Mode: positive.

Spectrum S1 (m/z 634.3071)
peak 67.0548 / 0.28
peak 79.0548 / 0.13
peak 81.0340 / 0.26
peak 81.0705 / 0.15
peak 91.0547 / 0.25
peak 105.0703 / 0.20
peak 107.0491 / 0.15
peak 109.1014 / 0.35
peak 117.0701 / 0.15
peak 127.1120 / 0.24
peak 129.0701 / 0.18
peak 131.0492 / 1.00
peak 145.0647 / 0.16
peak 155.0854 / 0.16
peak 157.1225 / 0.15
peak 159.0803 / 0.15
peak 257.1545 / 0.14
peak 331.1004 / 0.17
C29H48NO14+; most likely C29H44O14 as [M+NH4]+. No structure assigned. It comes off at 271 s.
Annotated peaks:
  m/z 67.0548 C5H7+
  m/z 79.0548 C6H7+
  m/z 81.0340 C5H5O+
  m/z 81.0705 C6H9+
  m/z 91.0547 C7H7+
  m/z 105.0703 C8H9+
  m/z 107.0491 C7H7O+
  m/z 109.1014 C8H13+
  m/z 117.0701 C9H9+
  m/z 127.1120 C8H15O+
  m/z 129.0701 C10H9+
  m/z 131.0492 C9H7O+
  m/z 145.0647 C10H9O+
  m/z 155.0854 C12H11+
  m/z 157.1225 C9H17O2+
  m/z 159.0803 C11H11O+
  m/z 257.1545 C17H21O2+
  m/z 331.1004 C24H13NO+•

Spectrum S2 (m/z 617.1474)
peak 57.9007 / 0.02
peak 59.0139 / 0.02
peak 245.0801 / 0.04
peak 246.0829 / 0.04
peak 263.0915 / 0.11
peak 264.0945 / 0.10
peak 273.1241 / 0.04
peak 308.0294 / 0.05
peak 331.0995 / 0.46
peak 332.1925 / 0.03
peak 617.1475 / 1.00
kaempferol-3-O-rutinoside, CC1OC(OCC2OC(Oc3c(-c4ccc(O)cc4)oc4cc(O)cc(O)c4c3=O)C(O)C(O)C2O)C(O)C(O)C1O or a close isomer (C27H30O15, [M+Na]+). Likely class: Flavonoids. It comes off at 272 s.
Structure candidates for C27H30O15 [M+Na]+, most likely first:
  0.97 kaempferol-3-O-rutinoside, CC1OC(OCC2OC(Oc3c(-c4ccc(O)cc4)oc4cc(O)cc(O)c4c3=O)C(O)C(O)C2O)C(O)C(O)C1O
  0.03 something else
Annotated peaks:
  m/z 263.0915 C14H15O5+
  m/z 264.0945 C21H12+•
  m/z 308.0294 C15H9NaO6+•
  m/z 331.0995 C12H20NaO9+
  m/z 617.1475 C27H30NaO15+ (precursor)

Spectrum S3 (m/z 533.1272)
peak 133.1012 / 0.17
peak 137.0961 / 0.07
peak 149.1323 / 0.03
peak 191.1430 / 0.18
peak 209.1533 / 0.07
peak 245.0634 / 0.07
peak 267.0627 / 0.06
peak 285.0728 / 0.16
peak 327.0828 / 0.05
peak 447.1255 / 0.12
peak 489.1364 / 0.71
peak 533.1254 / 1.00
C23H26NaO13+; most likely C23H26O13 as [M+Na]+. No structure assigned. It comes off at 274 s.
Annotated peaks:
  m/z 133.1012 C10H13+
  m/z 137.0961 C9H13O+
  m/z 149.1323 C11H17+
  m/z 191.1430 C13H19O+
  m/z 209.1533 C13H21O2+
  m/z 245.0634 C8H14NaO7+
  m/z 267.0627 C14H12NaO4+
  m/z 285.0728 C14H14NaO5+
  m/z 447.1255 C20H24NaO10+ loss of C3H2O3
  m/z 489.1364 C22H26NaO11+ loss of CO2
  m/z 533.1254 C23H26NaO13+ (precursor)

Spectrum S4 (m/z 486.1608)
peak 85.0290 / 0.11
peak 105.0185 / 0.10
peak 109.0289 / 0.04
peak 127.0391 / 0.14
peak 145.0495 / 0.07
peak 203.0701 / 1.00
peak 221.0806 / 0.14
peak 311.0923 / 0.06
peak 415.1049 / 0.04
C21H28NO12+; most likely C21H24O12 as [M+NH4]+. No structure assigned. It comes off at 277 s.
Annotated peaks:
  m/z 85.0290 C4H5O2+
  m/z 105.0185 C3H5O4+
  m/z 109.0289 C6H5O2+
  m/z 127.0391 C6H7O3+
  m/z 145.0495 C6H9O4+
  m/z 203.0701 C12H11O3+
  m/z 221.0806 C12H13O4+
  m/z 311.0923 C18H15O5+

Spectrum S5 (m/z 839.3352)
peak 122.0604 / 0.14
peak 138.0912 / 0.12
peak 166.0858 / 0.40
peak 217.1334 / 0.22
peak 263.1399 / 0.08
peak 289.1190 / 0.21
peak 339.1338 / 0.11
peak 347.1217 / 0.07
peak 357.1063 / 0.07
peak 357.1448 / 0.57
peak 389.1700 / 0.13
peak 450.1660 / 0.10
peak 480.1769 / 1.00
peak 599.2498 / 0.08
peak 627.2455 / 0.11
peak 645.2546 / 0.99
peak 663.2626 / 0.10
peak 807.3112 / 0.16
C41H51N4O15+; most likely C41H50N4O15 as [M+H]+. No structure assigned. Likely class: Tetrapyrroles and derivatives. It comes off at 281 s.
Structure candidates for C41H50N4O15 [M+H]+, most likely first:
  0.11 Ep-PxB-2, COC(=O)C1C(=O)c2c([nH]c(Cc3[nH]c(C=O)c(C)c3CCOC3OC(CO)C(O)C(O)C3O)c2C)C1c1[nH]c(C=C2NC(=O)C(C(O)CO)=C2C)c(C)c1CCC(=O)O
  0.89 something else
Annotated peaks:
  m/z 122.0604 C7H8NO+
  m/z 138.0912 C8H12NO+
  m/z 166.0858 C9H12NO2+
  m/z 217.1334 C13H17N2O+
  m/z 263.1399 C14H19N2O3+
  m/z 289.1190 C15H17N2O4+
  m/z 339.1338 C19H19N2O4+
  m/z 357.1448 C19H21N2O5+
  m/z 389.1700 C20H25N2O6+
  m/z 450.1660 C24H24N3O6+
  m/z 480.1769 C25H26N3O7+
  m/z 807.3112 C40H47N4O14+ loss of CH4O

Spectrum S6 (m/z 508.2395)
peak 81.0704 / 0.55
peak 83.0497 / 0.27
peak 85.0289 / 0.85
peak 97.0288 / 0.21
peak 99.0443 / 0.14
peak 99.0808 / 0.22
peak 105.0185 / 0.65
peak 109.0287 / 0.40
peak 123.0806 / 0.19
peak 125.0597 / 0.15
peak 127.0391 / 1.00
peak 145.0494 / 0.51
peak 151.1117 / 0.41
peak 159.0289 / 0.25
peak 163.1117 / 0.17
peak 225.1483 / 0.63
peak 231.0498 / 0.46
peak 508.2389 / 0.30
C22H38NO12+; most likely C22H34O12 as [M+NH4]+. No structure assigned. It comes off at 287 s.
Annotated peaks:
  m/z 81.0704 C6H9+
  m/z 83.0497 C5H7O+
  m/z 85.0289 C4H5O2+
  m/z 97.0288 C5H5O2+
  m/z 99.0443 C5H7O2+
  m/z 99.0808 C6H11O+
  m/z 105.0185 C3H5O4+
  m/z 109.0287 C6H5O2+
  m/z 123.0806 C8H11O+
  m/z 125.0597 C7H9O2+
  m/z 127.0391 C6H7O3+
  m/z 145.0494 C6H9O4+
  m/z 151.1117 C10H15O+
  m/z 159.0289 C6H7O5+
  m/z 163.1117 C11H15O+
  m/z 225.1483 C13H21O3+
  m/z 231.0498 C9H11O7+
  m/z 508.2389 C22H38NO12+ (precursor)

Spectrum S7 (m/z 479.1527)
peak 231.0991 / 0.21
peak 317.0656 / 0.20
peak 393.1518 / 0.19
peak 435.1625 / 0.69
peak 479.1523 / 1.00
C21H28NaO11+; most likely C21H28O11 as [M+Na]+. No structure assigned. It comes off at 291 s.
Annotated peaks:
  m/z 231.0991 C12H16NaO3+
  m/z 393.1518 C18H26NaO8+ loss of C3H2O3
  m/z 435.1625 C20H28NaO9+ loss of CO2
  m/z 479.1523 C21H28NaO11+ (precursor)

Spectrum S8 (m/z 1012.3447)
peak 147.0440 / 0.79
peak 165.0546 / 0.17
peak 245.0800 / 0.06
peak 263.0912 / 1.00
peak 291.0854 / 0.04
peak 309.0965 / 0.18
No confident match or formula. It comes off at 291 s.

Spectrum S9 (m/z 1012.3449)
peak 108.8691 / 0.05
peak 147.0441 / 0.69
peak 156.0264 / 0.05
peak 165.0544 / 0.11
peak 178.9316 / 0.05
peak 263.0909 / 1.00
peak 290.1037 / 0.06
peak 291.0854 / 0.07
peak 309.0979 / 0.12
Unknown. It comes off at 292 s.

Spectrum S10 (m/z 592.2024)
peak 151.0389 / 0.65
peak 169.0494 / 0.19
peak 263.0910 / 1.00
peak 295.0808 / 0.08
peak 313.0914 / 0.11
C28H34NO13+; most likely C28H30O13 as [M+NH4]+. No structure assigned. Likely class: Tannins. It comes off at 295 s.
Structure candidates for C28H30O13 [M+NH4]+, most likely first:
  0.13 COc1cc(C(=O)OCC2OC(OC(C)(C)C3Cc4cc5ccc(=O)oc5c(O)c4O3)C(O)C(O)C2O)ccc1O
  0.87 something else
Annotated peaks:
  m/z 151.0389 C8H7O3+
  m/z 169.0494 C8H9O4+
  m/z 263.0910 C14H15O5+
  m/z 295.0808 C14H15O7+
  m/z 313.0914 C14H17O8+

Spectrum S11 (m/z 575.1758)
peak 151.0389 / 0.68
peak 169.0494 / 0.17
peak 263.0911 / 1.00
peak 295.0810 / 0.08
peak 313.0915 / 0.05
C28H31O13+; most likely C28H30O13 as [M+H]+. No structure assigned. Likely class: Tannins. It comes off at 295 s.
Structure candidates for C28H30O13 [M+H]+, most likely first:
  0.48 COc1cc(C(=O)OCC2OC(OC(C)(C)C3Cc4cc5ccc(=O)oc5c(O)c4O3)C(O)C(O)C2O)ccc1O
  0.52 something else
Annotated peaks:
  m/z 151.0389 C8H7O3+
  m/z 169.0494 C8H9O4+
  m/z 263.0911 C14H15O5+
  m/z 295.0810 C14H15O7+
  m/z 313.0915 C14H17O8+

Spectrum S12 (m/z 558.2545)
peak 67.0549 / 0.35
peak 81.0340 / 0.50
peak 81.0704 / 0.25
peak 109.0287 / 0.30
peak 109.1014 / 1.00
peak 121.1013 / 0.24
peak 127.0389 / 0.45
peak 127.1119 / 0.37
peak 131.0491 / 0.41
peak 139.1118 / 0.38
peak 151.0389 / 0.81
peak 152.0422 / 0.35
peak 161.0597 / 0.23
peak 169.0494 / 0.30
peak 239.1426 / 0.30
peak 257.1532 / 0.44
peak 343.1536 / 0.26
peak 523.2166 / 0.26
C26H40NO12+; most likely C26H36O12 as [M+NH4]+. No structure assigned. It comes off at 295 s.
Annotated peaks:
  m/z 67.0549 C5H7+
  m/z 81.0340 C5H5O+
  m/z 81.0704 C6H9+
  m/z 109.0287 C6H5O2+
  m/z 109.1014 C8H13+
  m/z 121.1013 C9H13+
  m/z 127.0389 C6H7O3+
  m/z 127.1119 C8H15O+
  m/z 131.0491 C9H7O+
  m/z 139.1118 C9H15O+
  m/z 151.0389 C8H7O3+
  m/z 161.0597 C10H9O2+
  m/z 169.0494 C8H9O4+
  m/z 239.1426 C17H19O+
  m/z 257.1532 C17H21O2+
  m/z 523.2166 C26H35O11+ loss of H2O + NH3

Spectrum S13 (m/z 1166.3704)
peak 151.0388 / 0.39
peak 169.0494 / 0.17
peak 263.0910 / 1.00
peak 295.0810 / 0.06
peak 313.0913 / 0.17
C56H64NO26+; most likely C28H30O13 as [2M+NH4]+. No structure assigned. Likely class: Tannins. This ion alone may not settle the call. It comes off at 295 s.
Annotated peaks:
  m/z 151.0388 C8H7O3+
  m/z 169.0494 C8H9O4+
  m/z 263.0910 C14H15O5+
  m/z 295.0810 C14H15O7+
  m/z 313.0913 C14H17O8+

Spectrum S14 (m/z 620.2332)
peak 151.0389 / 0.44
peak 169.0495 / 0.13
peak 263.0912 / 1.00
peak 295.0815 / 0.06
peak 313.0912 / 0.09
C30H38NO13+; most likely C30H34O13 as [M+NH4]+. No structure assigned. It comes off at 296 s.
Annotated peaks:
  m/z 151.0389 C8H7O3+
  m/z 169.0495 C8H9O4+
  m/z 263.0912 C14H15O5+
  m/z 295.0815 C14H15O7+
  m/z 313.0912 C14H17O8+

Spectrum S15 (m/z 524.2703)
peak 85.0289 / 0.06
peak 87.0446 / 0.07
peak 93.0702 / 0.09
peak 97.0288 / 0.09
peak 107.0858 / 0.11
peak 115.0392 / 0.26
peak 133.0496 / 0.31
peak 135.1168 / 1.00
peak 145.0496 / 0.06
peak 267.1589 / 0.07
C23H42NO12+; most likely C23H38O12 as [M+NH4]+. No structure assigned. It comes off at 297 s.
Annotated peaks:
  m/z 85.0289 C4H5O2+
  m/z 87.0446 C4H7O2+
  m/z 93.0702 C7H9+
  m/z 97.0288 C5H5O2+
  m/z 107.0858 C8H11+
  m/z 115.0392 C5H7O3+
  m/z 133.0496 C5H9O4+
  m/z 135.1168 C10H15+
  m/z 145.0496 C6H9O4+
  m/z 267.1589 C15H23O4+

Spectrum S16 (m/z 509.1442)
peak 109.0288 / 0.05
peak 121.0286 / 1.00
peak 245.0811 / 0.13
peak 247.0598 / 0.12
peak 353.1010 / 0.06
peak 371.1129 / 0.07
Ion formula C27H25O10+; adduct and structure open. It comes off at 300 s.
Annotated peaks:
  m/z 109.0288 C6H5O2+
  m/z 121.0286 C7H5O2+
  m/z 245.0811 C14H13O4+
  m/z 247.0598 C13H11O5+
  m/z 371.1129 C20H19O7+

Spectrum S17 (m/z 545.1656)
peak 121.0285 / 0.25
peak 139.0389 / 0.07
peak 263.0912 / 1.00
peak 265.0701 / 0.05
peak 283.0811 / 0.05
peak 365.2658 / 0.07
C27H29O12+; most likely C27H28O12 as [M+H]+. No structure assigned. It comes off at 300 s.
Structure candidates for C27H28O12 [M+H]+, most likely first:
  0.17 CC(C)(OC1OC(COC(=O)c2ccc(O)cc2)C(O)C(O)C1O)C1Cc2cc3ccc(=O)oc3c(O)c2O1 (in silico)
  0.83 something else
Annotated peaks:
  m/z 121.0285 C7H5O2+
  m/z 139.0389 C7H7O3+
  m/z 263.0912 C14H15O5+
  m/z 265.0701 C13H13O6+
  m/z 283.0811 C13H15O7+

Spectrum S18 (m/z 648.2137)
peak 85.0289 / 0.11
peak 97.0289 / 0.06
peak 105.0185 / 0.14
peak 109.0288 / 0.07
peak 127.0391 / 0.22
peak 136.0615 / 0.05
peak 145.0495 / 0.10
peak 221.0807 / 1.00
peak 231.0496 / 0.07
C27H38NO17+; most likely C27H34O17 as [M+NH4]+. No structure assigned. It comes off at 302 s.
Annotated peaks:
  m/z 85.0289 C4H5O2+
  m/z 97.0289 C5H5O2+
  m/z 105.0185 C3H5O4+
  m/z 109.0288 C6H5O2+
  m/z 127.0391 C6H7O3+
  m/z 145.0495 C6H9O4+
  m/z 221.0807 C12H13O4+
  m/z 231.0496 C9H11O7+

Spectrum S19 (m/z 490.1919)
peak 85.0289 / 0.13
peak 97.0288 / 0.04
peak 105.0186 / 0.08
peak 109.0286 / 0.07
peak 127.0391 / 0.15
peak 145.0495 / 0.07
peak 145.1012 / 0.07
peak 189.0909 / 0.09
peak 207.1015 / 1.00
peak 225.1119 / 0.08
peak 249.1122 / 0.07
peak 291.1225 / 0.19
C21H32NO12+; most likely C21H28O12 as [M+NH4]+. No structure assigned. It comes off at 307 s.
Annotated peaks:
  m/z 85.0289 C4H5O2+
  m/z 97.0288 C5H5O2+
  m/z 105.0186 C3H5O4+
  m/z 109.0286 C6H5O2+
  m/z 127.0391 C6H7O3+
  m/z 145.0495 C6H9O4+
  m/z 145.1012 C11H13+
  m/z 189.0909 C12H13O2+
  m/z 207.1015 C12H15O3+
  m/z 225.1119 C12H17O4+
  m/z 249.1122 C14H17O4+
  m/z 291.1225 C16H19O5+

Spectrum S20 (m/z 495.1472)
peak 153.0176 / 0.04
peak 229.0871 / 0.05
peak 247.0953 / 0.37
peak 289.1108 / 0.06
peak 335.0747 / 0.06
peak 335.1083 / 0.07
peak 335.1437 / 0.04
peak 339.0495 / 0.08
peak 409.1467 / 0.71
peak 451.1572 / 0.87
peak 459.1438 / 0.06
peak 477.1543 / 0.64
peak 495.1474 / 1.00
C21H28NaO12+; most likely C21H28O12 as [M+Na]+. No structure assigned. It comes off at 309 s.
Annotated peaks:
  m/z 153.0176 C7H5O4+
  m/z 229.0871 C14H13O3+
  m/z 247.0953 C12H16NaO4+
  m/z 335.0747 C14H16NaO8+
  m/z 339.0495 C18H11O7+
  m/z 409.1467 C18H26NaO9+ loss of C3H2O3
  m/z 451.1572 C20H28NaO10+ loss of CO2
  m/z 495.1474 C21H28NaO12+ (precursor)

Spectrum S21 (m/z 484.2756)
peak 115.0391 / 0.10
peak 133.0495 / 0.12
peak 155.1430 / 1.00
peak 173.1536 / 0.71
C21H42NO11+; most likely C21H38O11 as [M+NH4]+. No structure assigned. It comes off at 309 s.
Annotated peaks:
  m/z 115.0391 C5H7O3+
  m/z 133.0495 C5H9O4+
  m/z 155.1430 C10H19O+
  m/z 173.1536 C10H21O2+

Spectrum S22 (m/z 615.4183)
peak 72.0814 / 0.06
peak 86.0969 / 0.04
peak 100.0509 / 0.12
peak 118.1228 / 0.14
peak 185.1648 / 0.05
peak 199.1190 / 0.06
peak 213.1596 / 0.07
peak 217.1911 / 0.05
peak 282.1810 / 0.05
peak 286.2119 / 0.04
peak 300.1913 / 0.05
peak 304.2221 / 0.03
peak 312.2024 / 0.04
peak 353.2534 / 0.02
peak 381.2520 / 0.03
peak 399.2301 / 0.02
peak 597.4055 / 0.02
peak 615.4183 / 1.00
C28H55N8O7+; most likely C28H54N8O7 as [M+H]+. No structure assigned. Likely class: Polypeptides. It comes off at 312 s.
Annotated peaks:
  m/z 72.0814 C4H10N+
  m/z 86.0969 C5H12N+
  m/z 100.0509 C3H6N3O+
  m/z 118.1228 C6H16NO+
  m/z 185.1648 C10H21N2O+
  m/z 199.1190 C8H15N4O2+
  m/z 213.1596 C11H21N2O2+
  m/z 217.1911 C11H25N2O2+
  m/z 282.1810 C14H24N3O3+
  m/z 300.1913 C14H26N3O4+
  m/z 353.2534 C17H37O7+
  m/z 381.2520 C21H35NO5+•
  m/z 399.2301 C12H31N8O7+
  m/z 615.4183 C28H55N8O7+ (precursor)

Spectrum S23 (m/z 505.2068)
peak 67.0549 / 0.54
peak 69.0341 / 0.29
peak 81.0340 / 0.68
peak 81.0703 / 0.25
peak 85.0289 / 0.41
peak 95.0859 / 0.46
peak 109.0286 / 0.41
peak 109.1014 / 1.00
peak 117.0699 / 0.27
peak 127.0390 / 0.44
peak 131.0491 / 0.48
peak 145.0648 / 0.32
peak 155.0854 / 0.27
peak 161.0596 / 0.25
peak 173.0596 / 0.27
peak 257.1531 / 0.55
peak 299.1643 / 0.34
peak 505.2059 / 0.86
Tentative composition C26H33O10+. It comes off at 315 s.
Annotated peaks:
  m/z 67.0549 C5H7+
  m/z 69.0341 C4H5O+
  m/z 81.0340 C5H5O+
  m/z 81.0703 C6H9+
  m/z 85.0289 C4H5O2+
  m/z 95.0859 C7H11+
  m/z 109.0286 C6H5O2+
  m/z 109.1014 C8H13+
  m/z 117.0699 C9H9+
  m/z 127.0390 C6H7O3+
  m/z 131.0491 C9H7O+
  m/z 145.0648 C10H9O+
  m/z 155.0854 C12H11+
  m/z 161.0596 C10H9O2+
  m/z 173.0596 C11H9O2+
  m/z 257.1531 C17H21O2+
  m/z 299.1643 C19H23O3+
  m/z 505.2059 C26H33O10+ (precursor)

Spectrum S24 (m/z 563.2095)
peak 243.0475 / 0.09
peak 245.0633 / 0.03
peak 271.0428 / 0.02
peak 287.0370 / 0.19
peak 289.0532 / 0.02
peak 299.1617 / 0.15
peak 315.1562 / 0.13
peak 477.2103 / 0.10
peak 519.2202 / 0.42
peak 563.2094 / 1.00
C26H36NaO12+; most likely C26H36O12 as [M+Na]+. No structure assigned. It comes off at 316 s.
Annotated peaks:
  m/z 243.0475 C8H12NaO7+
  m/z 245.0633 C8H14NaO7+
  m/z 271.0428 C9H12NaO8+
  m/z 287.0370 C9H12NaO9+
  m/z 289.0532 C9H14NaO9+
  m/z 299.1617 C17H24NaO3+
  m/z 315.1562 C17H24NaO4+
  m/z 477.2103 C23H34NaO9+ loss of C3H2O3
  m/z 519.2202 C25H36NaO10+ loss of CO2
  m/z 563.2094 C26H36NaO12+ (precursor)

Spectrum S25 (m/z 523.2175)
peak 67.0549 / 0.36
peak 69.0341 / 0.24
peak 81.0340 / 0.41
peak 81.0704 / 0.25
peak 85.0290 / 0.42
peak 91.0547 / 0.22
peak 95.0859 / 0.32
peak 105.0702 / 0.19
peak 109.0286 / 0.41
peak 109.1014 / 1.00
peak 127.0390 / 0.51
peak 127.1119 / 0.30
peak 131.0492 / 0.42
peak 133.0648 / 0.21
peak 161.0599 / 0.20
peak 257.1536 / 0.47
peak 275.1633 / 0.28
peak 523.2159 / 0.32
Ion formula C26H35O11+; adduct and structure open. It comes off at 316 s.
Annotated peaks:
  m/z 67.0549 C5H7+
  m/z 69.0341 C4H5O+
  m/z 81.0340 C5H5O+
  m/z 81.0704 C6H9+
  m/z 85.0290 C4H5O2+
  m/z 91.0547 C7H7+
  m/z 95.0859 C7H11+
  m/z 105.0702 C8H9+
  m/z 109.0286 C6H5O2+
  m/z 109.1014 C8H13+
  m/z 127.0390 C6H7O3+
  m/z 127.1119 C8H15O+
  m/z 131.0492 C9H7O+
  m/z 133.0648 C9H9O+
  m/z 161.0599 C10H9O2+
  m/z 257.1536 C17H21O2+
  m/z 523.2159 C26H35O11+ (precursor)

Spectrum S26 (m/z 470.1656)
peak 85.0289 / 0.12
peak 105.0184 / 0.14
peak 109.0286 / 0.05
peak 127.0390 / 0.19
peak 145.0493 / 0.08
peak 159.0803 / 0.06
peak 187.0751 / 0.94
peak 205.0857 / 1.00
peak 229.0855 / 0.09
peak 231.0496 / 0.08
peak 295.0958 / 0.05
C21H28NO11+; most likely C21H24O11 as [M+NH4]+. No structure assigned. It comes off at 316 s.
Structure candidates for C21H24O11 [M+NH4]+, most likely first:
  0.21 7-Hydroxybutylidenephthalide 7-(6-malonylglucoside), CCCC=C1OC(=O)c2c(OC3OC(COC(=O)CC(=O)O)C(O)C(O)C3O)cccc21
  0.79 something else
Annotated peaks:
  m/z 85.0289 C4H5O2+
  m/z 105.0184 C3H5O4+
  m/z 109.0286 C6H5O2+
  m/z 127.0390 C6H7O3+
  m/z 145.0493 C6H9O4+
  m/z 159.0803 C11H11O+
  m/z 187.0751 C12H11O2+
  m/z 205.0857 C12H13O3+
  m/z 229.0855 C14H13O3+
  m/z 231.0496 C9H11O7+
  m/z 295.0958 C18H15O4+

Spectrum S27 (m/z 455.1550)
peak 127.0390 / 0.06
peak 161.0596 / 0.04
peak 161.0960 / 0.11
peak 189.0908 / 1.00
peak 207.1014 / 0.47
Ion formula C21H27O11+; adduct and structure open. It comes off at 317 s.
Annotated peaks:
  m/z 127.0390 C6H7O3+
  m/z 161.0596 C10H9O2+
  m/z 161.0960 C11H13O+
  m/z 189.0908 C12H13O2+
  m/z 207.1014 C12H15O3+

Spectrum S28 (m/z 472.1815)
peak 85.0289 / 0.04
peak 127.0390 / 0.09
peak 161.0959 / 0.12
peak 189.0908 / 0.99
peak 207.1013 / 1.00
C21H30NO11+; most likely C21H26O11 as [M+NH4]+. No structure assigned. It comes off at 317 s.
Annotated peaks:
  m/z 85.0289 C4H5O2+
  m/z 127.0390 C6H7O3+
  m/z 161.0959 C11H13O+
  m/z 189.0908 C12H13O2+
  m/z 207.1013 C12H15O3+

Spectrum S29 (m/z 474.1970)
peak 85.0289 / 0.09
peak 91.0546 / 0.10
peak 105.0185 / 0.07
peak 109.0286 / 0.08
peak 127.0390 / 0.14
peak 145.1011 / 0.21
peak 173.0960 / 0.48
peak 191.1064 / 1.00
C21H32NO11+; most likely C21H28O11 as [M+NH4]+. No structure assigned. It comes off at 318 s.
Annotated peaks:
  m/z 85.0289 C4H5O2+
  m/z 91.0546 C7H7+
  m/z 105.0185 C3H5O4+
  m/z 109.0286 C6H5O2+
  m/z 127.0390 C6H7O3+
  m/z 145.1011 C11H13+
  m/z 173.0960 C12H13O+
  m/z 191.1064 C12H15O2+

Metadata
Sample origin: Levisticum officinale
Instrument: Orbitrap Fusion
Study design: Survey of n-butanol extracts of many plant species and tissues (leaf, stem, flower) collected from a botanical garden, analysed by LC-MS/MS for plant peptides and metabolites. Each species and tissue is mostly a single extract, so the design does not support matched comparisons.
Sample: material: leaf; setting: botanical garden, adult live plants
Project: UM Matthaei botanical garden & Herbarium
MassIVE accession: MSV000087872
